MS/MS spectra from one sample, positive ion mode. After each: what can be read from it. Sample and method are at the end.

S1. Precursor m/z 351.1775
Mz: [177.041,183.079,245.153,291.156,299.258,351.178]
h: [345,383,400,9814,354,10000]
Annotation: Ion formula C17H28NaO6+; adduct and structure open. Estimated probability 0.94. RT 3.0 min.
Fragment ions: 245.153 C16H21O2+ loss of CH7NaO4 | 291.156 C15H24NaO4+ loss of C2H4O2 | 351.178 C17H28NaO6+ precursor

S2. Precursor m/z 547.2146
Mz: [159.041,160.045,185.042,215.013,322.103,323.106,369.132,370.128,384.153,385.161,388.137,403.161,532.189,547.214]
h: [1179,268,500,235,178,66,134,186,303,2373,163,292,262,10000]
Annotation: C26H36NaO11+; most likely C26H36O11 as [M+Na]+. No structure assigned. Estimated probability 0.98. RT 1.8 min.
Chance of each structure for C26H36O11 [M+Na]+: COc1cc(CC(CO)C(CO)Cc2ccc(OC3OC(CO)C(O)C(O)C3O)c(OC)c2)ccc1O 0.19 | not listed 0.81
Fragment ions: 159.041 C8H8NaO2+ | 185.042 C6H10NaO5+ | 369.132 C19H22NaO6+ loss of C7H14O5 | 384.153 C20H25NaO6+• | 385.161 C20H26NaO6+ loss of C6H10O5 | 403.161 C18H27O10+ loss of C8H9NaO | 547.214 C26H36NaO11+ precursor

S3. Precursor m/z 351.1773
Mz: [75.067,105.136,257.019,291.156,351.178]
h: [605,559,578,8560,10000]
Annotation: Ion formula C17H28NaO6+; adduct and structure open. Estimated probability 0.90. RT 2.7 min.
Fragment ions: 291.156 C15H24NaO4+ loss of C2H4O2 | 351.178 C17H28NaO6+ precursor

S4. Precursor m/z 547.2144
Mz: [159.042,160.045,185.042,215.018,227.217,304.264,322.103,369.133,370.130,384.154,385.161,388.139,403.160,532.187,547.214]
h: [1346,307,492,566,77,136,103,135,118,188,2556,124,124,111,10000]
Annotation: C26H36NaO11+; most likely C26H36O11 as [M+Na]+. No structure assigned. Estimated probability 0.98. RT 1.9 min.
Chance of each structure for C26H36O11 [M+Na]+: COc1cc(CC(CO)C(CO)Cc2ccc(OC3OC(CO)C(O)C(O)C3O)c(OC)c2)ccc1O 0.19 | not listed 0.81
Fragment ions: 159.042 C8H8NaO2+ | 185.042 C6H10NaO5+ | 215.018 C8H7O7+ | 385.161 C20H26NaO6+ loss of C6H10O5 | 403.160 C18H27O10+ loss of C8H9NaO | 547.214 C26H36NaO11+ precursor

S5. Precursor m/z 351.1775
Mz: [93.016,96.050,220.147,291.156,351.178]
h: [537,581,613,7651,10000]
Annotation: Ion formula C17H28NaO6+; adduct and structure open. Estimated probability 0.93. RT 2.6 min.
Fragment ions: 291.156 C15H24NaO4+ loss of C2H4O2 | 351.178 C17H28NaO6+ precursor

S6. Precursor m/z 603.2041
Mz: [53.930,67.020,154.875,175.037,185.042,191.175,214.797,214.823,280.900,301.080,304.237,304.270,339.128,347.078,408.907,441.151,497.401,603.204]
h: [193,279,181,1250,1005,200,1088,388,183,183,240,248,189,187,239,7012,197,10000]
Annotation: Ion formula C28H36NaO13+; adduct and structure open. Estimated probability 0.91. RT 2.0 min.
Fragment ions: 175.037 C8H8NaO3+ | 185.042 C6H10NaO5+ | 441.151 C22H26NaO8+ loss of C6H10O5 | 603.204 C28H36NaO13+ precursor

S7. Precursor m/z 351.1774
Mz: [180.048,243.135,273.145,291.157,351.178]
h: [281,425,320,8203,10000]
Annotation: Ion formula C17H28NaO6+; adduct and structure open. Estimated probability 0.95. RT 2.6 min.
Fragment ions: 243.135 C14H20NaO2+ loss of C3H8O4 | 291.157 C15H24NaO4+ loss of C2H4O2 | 351.178 C17H28NaO6+ precursor

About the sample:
Preparation in this study: LC-accurate mass MS/MS in positive ESI mode with a PFP column; mixtures of compound standards.
Run type: standard
Material: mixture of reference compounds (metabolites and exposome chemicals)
Method: positive ESI, PFP column
Title: 2022 CASMI Contest - Raw Data
Repository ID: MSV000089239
